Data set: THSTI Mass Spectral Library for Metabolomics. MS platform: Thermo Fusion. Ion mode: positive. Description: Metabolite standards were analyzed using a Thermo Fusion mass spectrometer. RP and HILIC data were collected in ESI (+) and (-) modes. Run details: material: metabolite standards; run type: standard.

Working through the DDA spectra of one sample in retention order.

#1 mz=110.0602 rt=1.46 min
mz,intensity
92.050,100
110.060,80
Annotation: Likely formula C6H7NO ([M+H]+, ion C6H8NO+). Confidence 0.92.
Ranked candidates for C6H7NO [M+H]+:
- 2-aminophenol, Nc1ccccc1O 34%
- none of these 66%

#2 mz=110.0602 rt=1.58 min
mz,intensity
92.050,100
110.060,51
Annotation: Likely formula C6H7NO ([M+H]+, ion C6H8NO+). Confidence 0.93.
Ranked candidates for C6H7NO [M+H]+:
- 2-aminophenol, Nc1ccccc1O 34%
- 4-methyl-1H-pyridin-2-one, Cc1cc[nH]c(=O)c1 3%
- none of these 63%

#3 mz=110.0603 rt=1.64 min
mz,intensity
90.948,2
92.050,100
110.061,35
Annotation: Likely formula C6H7NO ([M+H]+, ion C6H8NO+). Confidence 0.85.
Ranked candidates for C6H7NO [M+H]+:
- 3-pyridinemethanol, OCc1cccnc1 7%
- 1-(1H-pyrrol-2-yl)ethenol, C=C(O)c1ccc[nH]1 4%
- 2-aminophenol, Nc1ccccc1O 3%
- none of these 86%

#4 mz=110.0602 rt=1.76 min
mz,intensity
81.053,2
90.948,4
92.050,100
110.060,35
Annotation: Likely formula C6H7NO ([M+H]+, ion C6H8NO+). Confidence 0.85.
Ranked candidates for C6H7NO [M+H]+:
- 3-pyridinemethanol, OCc1cccnc1 7%
- 1-(1H-pyrrol-2-yl)ethenol, C=C(O)c1ccc[nH]1 4%
- 2-aminophenol, Nc1ccccc1O 3%
- none of these 86%

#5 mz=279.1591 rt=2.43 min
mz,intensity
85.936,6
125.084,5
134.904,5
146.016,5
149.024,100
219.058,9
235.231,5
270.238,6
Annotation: Likely formula C16H22O4 ([M+H]+, ion C16H23O4+). Confidence 0.95.
Ranked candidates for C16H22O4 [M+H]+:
- Diisobutyl phthalate, CC(C)COC(=O)c1ccccc1C(=O)OCC(C)C 30%
- Dibutyl phthalate, CCCCOC(=O)c1ccccc1C(=O)OCCCC 6%
- Octyl hydrogen phthalate, CCCCCCCCOC(=O)c1ccccc1C(=O)O 6%
- MEHP, CCCCC(CC)COC(=O)c1ccccc1C(=O)O 4%
- none of these 54%

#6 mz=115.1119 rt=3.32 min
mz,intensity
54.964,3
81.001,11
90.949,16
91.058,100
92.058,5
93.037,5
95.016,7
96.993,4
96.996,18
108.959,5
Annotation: Not annotated.

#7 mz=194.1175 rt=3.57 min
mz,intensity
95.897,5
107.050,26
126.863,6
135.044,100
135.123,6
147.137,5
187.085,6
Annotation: Fragment formulas: 135.044 C8H7O2+, 107.050 C7H7O+. Composition C11H16NO2+; not identified further. Confidence 0.98.

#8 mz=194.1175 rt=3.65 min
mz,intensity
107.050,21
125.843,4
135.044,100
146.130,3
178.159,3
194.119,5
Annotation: Fragments: 135.044 C8H7O2+, 107.050 C7H7O+. Composition C11H16NO2+; not identified further. Confidence 0.99.

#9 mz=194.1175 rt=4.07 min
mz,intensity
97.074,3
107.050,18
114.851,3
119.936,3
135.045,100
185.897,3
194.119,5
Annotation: Fragments: 135.045 C8H7O2+, 107.050 C7H7O+. Composition C11H16NO2+; not identified further. Confidence 0.99.

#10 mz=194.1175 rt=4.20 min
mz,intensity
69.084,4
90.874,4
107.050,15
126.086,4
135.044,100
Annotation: Fragment formulas: 135.044 C8H7O2+, 107.050 C7H7O+. Composition C11H16NO2+; not identified further. Confidence 0.99.

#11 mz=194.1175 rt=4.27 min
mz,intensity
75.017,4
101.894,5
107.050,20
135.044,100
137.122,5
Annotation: Main product ions: 135.044 C8H7O2+, 107.050 C7H7O+. Composition C11H16NO2+; not identified further. Confidence 0.99.

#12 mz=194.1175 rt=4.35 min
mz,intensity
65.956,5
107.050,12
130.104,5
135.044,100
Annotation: Main product ions: 135.044 C8H7O2+, 107.050 C7H7O+. Composition C11H16NO2+; not identified further. Confidence 0.99.

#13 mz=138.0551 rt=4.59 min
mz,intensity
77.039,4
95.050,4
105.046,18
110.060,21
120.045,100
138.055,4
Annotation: Composition C7H8NO2+; not identified further. Confidence 1.00.

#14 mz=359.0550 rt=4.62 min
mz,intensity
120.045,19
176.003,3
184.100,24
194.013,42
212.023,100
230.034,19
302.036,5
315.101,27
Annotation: Not annotated.

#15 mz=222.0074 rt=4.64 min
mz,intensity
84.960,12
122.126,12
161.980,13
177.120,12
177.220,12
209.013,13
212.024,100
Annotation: No confident match or formula.

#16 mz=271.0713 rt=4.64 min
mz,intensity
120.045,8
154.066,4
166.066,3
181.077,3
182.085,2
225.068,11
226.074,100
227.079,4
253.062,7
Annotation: Not annotated.

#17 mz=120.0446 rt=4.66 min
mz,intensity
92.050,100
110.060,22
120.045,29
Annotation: Composition C7H6NO+; not identified further. Possibly formed in the source. Confidence 1.00.

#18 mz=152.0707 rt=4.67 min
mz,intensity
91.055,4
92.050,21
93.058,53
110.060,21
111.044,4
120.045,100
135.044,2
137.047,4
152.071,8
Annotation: Fragment formulas: 120.045 C7H6NO+, 110.060 C6H8NO+, 92.050 C6H6N+, 91.055 C7H7+. Composition C8H10NO2+; not identified further. Confidence 1.00.

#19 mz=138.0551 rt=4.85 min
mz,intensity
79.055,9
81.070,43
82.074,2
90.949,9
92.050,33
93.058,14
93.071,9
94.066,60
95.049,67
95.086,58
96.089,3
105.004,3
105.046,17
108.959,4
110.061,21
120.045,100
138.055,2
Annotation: Fragment formulas: 120.045 C7H6NO+, 95.049 C6H7O+. Composition C7H8NO2+; not identified further. Confidence 1.00.

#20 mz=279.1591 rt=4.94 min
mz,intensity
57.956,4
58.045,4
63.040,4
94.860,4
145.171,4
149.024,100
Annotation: Likely formula C16H22O4 ([M+H]+, ion C16H23O4+). Confidence 0.95.
Ranked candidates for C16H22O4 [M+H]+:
- Dibutyl phthalate, CCCCOC(=O)c1ccccc1C(=O)OCCCC 34%
- Diisobutyl phthalate, CC(C)COC(=O)c1ccccc1C(=O)OCC(C)C 8%
- Octyl hydrogen phthalate, CCCCCCCCOC(=O)c1ccccc1C(=O)O 6%
- none of these 52%

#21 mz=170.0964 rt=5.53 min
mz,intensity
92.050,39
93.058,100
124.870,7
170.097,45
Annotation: Composition C12H12N+; not identified further. Confidence 1.00.

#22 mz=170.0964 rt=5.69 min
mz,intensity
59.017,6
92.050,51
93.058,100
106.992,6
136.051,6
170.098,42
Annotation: Composition C12H12N+; not identified further. Confidence 1.00.

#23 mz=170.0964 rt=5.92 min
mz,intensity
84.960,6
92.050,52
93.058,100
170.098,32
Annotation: Composition C12H12N+; not identified further. Confidence 1.00.

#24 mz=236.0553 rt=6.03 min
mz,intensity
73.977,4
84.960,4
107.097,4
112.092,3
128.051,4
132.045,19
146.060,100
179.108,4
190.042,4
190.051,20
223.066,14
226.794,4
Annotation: Unassigned.

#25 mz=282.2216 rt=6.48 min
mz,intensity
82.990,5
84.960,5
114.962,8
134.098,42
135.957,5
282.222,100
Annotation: Likely formula C20H27N ([M+H]+, ion C20H28N+). Confidence 0.90.
